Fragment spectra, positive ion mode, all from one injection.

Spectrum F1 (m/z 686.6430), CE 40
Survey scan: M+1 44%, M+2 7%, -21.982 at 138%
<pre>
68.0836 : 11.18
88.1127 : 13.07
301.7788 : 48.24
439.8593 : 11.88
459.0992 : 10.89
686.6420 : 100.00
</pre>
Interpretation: No confident match or formula. Retention time: 8.7 min.

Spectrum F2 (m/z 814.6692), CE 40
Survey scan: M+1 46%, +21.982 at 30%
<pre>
57.0709 : 32.50 <C4H9+>
67.0551 : 32.86 <C5H7+>
69.0708 : 43.26 <C5H9+>
81.0708 : 46.07 <C6H9+>
83.0864 : 26.81 <C6H11+>
95.0863 : 28.22 <C7H11+>
184.0741 : 24.23 <C5H15NO4P+>
301.7929 : 39.06
423.3846 : 100.00 <C27H51O3+>
451.4145 : 71.78
</pre>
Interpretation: The ion is C47H93NO7P+. Retention time: 8.6 min.

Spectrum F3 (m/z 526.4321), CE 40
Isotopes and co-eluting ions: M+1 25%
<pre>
89.0606 : 100.00
133.0868 : 48.71
301.7755 : 31.79
301.8155 : 23.11
327.2027 : 74.17 <C14H31O8+>
485.2469 : 15.31
</pre>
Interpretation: Ion C27H60NO8+, likely [M+NH4]+ of C27H56O8; structure open. Class: Organooxygen compounds. Retention time: 8.7 min.
Ranked candidates for C27H56O8 [M+NH4]+: CCCCCCCCCCCCCOCCOCCOCCOCCOCCOCCOCCO 0.30 | CC(C)CCCCCCCCCCOCCOCCOCCOCCOCCOCCOCCO 0.07 | CCCCCCCCCCCC(C)OCCOCCOCCOCCOCCOCCOCCO (in silico) 0.04 | other 0.59

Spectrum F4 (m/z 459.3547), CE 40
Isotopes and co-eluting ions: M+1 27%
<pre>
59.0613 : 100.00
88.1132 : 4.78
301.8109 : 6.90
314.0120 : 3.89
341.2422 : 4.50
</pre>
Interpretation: No annotation. Retention time: 8.7 min.

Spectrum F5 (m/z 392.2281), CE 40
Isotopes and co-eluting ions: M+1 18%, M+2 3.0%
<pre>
69.0344 : 9.47 <C4H5O+>
113.0603 : 100.00 <C6H9O2+>
149.0237 : 3.54
150.0269 : 2.41
301.8042 : 2.49
</pre>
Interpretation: Ion C18H34NO8+, likely [M+NH4]+ of C18H30O8; structure open. Retention time: 8.6 min.
Ranked candidates for C18H30O8 [M+NH4]+: C=C(C)C(=O)OCCOCCOCCOCCOCCOC(=O)C(=C)C 0.53 | other 0.47

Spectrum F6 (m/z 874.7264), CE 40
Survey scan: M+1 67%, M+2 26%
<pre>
71.0740 : 3.52
86.0972 : 29.49 <C5H12N+>
98.9851 : 3.71
104.1077 : 2.42
125.0003 : 19.54 <C2H6O4P+>
184.0737 : 100.00 <C5H15NO4P+>
</pre>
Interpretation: [M+H]+ of PC 42:0, C50H100NO8P (rule-based lipid annotation). Retention time: 8.7 min.

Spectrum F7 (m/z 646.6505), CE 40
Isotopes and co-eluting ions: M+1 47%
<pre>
56.0504 : 4.91 <C3H6N+>
67.0551 : 4.51 <C5H7+>
81.0706 : 3.97
82.0659 : 19.93 <C5H8N+>
96.0813 : 3.95
252.2687 : 8.07
264.2687 : 100.00
278.2841 : 4.85
282.2791 : 9.84
646.6533 : 7.31 <precursor>
</pre>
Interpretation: [M+H-H2O]+ of Cer 18:1;O2/25:0, C43H85NO3 (rule-based lipid annotation). Retention time: 8.7 min.

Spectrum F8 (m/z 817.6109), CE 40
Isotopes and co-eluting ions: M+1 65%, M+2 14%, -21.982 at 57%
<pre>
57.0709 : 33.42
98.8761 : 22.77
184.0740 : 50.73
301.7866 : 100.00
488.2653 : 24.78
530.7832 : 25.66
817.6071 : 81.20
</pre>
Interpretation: Unknown. Retention time: 8.7 min.

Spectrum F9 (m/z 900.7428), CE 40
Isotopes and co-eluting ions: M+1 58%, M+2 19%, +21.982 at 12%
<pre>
71.0739 : 3.22
86.0972 : 26.51 <C5H12N+>
98.9848 : 2.44
125.0003 : 18.97 <C2H6O4P+>
184.0737 : 100.00 <C5H15NO4P+>
900.7479 : 2.82 <precursor>
</pre>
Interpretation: Fragments are those of a phosphatidylcholine. Mass fits PC 44:1, C52H102NO8P, as [M+H]+. Retention time: 8.7 min.

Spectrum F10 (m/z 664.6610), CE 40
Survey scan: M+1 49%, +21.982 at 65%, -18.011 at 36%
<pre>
57.0709 : 19.58 <C4H9+>
82.0660 : 19.98 <C5H8N+>
102.1284 : 10.90 <C6H16N+>
264.2690 : 100.00
327.0789 : 15.50
384.1461 : 9.75
440.2058 : 10.58
496.2681 : 9.69
552.3335 : 14.77
608.3987 : 12.82
</pre>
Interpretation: Level 3: Cer 18:1;O2/25:0 | C43H85NO3 | [M+H]+. Retention time: 8.7 min.

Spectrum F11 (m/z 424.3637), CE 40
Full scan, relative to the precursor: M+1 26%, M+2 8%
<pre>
88.1129 : 100.00
89.0606 : 12.29
133.0862 : 9.59
146.1153 : 5.04
158.0490 : 5.88
218.7915 : 5.68
239.1497 : 17.29 <C10H23O6+>
301.8038 : 16.86
</pre>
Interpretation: The ion is C22H50NO6+. Retention time: 8.7 min.

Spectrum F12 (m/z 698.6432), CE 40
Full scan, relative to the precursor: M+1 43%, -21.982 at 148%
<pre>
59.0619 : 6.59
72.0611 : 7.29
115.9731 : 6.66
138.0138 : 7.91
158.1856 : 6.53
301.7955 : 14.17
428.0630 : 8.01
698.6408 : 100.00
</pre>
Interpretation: No confident match or formula. Retention time: 8.7 min.

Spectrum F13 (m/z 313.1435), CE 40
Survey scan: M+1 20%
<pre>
57.0707 : 6.11 <C4H9+>
91.0550 : 100.00 <C7H7+>
149.0237 : 34.79 <C8H5O3+>
159.0210 : 4.91
215.0840 : 3.41
301.8040 : 3.78
</pre>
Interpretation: The ion is C19H21O4+. Class: Benzene and substituted derivatives. Retention time: 8.8 min.

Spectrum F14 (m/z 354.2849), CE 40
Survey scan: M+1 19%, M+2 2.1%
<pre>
55.0553 : 2.71
57.0708 : 6.92 <C4H9+>
59.0500 : 39.28 <C3H7O+>
87.0448 : 13.31 <C4H7O2+>
89.0607 : 2.35
103.0760 : 100.00 <C5H11O2+>
119.0711 : 3.81
163.1338 : 3.03
175.1339 : 4.24 <C9H19O3+>
301.7856 : 4.83
</pre>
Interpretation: Ion C17H40NO6+, likely [M+NH4]+ of C17H36O6; structure open. Retention time: 8.8 min.
Ranked candidates for C17H36O6 [M+NH4]+: CCCCOCCOCCOCOCCOCCOCCCC 0.38 | other 0.62

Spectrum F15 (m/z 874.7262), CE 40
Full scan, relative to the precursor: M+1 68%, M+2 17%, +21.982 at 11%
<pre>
71.0740 : 3.38
86.0973 : 27.91 <C5H12N+>
98.9850 : 2.63
102.1282 : 2.01
125.0003 : 19.64 <C2H6O4P+>
184.0737 : 100.00 <C5H15NO4P+>
874.7198 : 2.86
</pre>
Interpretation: phosphatidylcholine; PC 42:0; C50H100NO8P; [M+H]+. Retention time: 8.8 min.

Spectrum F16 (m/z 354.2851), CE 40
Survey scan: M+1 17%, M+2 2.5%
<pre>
55.0553 : 2.73
57.0709 : 6.53 <C4H9+>
59.0501 : 38.35 <C3H7O+>
87.0448 : 13.48 <C4H7O2+>
89.0604 : 2.80
101.0967 : 3.14
103.0760 : 100.00 <C5H11O2+>
119.0706 : 3.42
175.1332 : 4.19 <C9H19O3+>
301.7755 : 2.49
</pre>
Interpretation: Ion C17H40NO6+, likely [M+NH4]+ of C17H36O6; structure open. Retention time: 8.7 min.
Ranked candidates for C17H36O6 [M+NH4]+: CCCCOCCOCCOCOCCOCCOCCCC 0.38 | other 0.62

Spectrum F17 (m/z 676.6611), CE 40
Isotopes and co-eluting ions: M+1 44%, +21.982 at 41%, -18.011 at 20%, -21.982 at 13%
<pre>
79.0552 : 13.31 <C6H7+>
81.0708 : 14.14 <C6H9+>
82.0660 : 23.90 <C5H8N+>
94.0658 : 19.63 <C6H8N+>
95.0864 : 11.90 <C7H11+>
262.2530 : 100.00
264.2691 : 78.71
280.2639 : 14.73
301.8087 : 17.11
658.6528 : 21.89 <C44H84NO2+ (H2O lost)>
</pre>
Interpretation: ceramide; Cer 44:2;O2; C44H85NO3; [M+H]+. Retention time: 8.7 min.

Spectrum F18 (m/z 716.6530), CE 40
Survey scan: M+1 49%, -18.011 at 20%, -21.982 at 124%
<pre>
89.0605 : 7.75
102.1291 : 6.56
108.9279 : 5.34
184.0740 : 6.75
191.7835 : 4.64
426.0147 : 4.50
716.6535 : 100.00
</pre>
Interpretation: Unassigned. Retention time: 8.7 min.

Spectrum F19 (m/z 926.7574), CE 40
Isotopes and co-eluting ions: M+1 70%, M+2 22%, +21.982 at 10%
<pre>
71.0738 : 2.61
86.0972 : 26.76 <C5H12N+>
98.9850 : 3.59
125.0002 : 20.12 <C2H6O4P+>
184.0737 : 100.00 <C5H15NO4P+>
926.7641 : 2.80 <precursor>
</pre>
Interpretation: Fragments are those of a phosphatidylcholine. Mass fits PC 46:2, C54H104NO8P, as [M+H]+. Retention time: 8.8 min.

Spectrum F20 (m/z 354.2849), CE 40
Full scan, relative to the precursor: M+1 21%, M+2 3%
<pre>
55.0550 : 2.44
57.0709 : 6.73 <C4H9+>
59.0501 : 37.45 <C3H7O+>
87.0449 : 13.94 <C4H7O2+>
101.0968 : 3.40
103.0760 : 100.00 <C5H11O2+>
119.0709 : 3.62
163.1331 : 3.23
175.1332 : 3.10
301.8011 : 5.44
</pre>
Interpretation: Ion C17H40NO6+, likely [M+NH4]+ of C17H36O6; structure open. Retention time: 8.7 min.
Ranked candidates for C17H36O6 [M+NH4]+: CCCCOCCOCCOCOCCOCCOCCCC 0.38 | other 0.62

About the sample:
Organism: Homo sapiens
Mass spectrometer: Thermo Q Exactive HF hybrid Orbitrap
Run details: treatment: mock infection (DMEM only); time: 4 days; material: A549 cells; strain: A549
Project: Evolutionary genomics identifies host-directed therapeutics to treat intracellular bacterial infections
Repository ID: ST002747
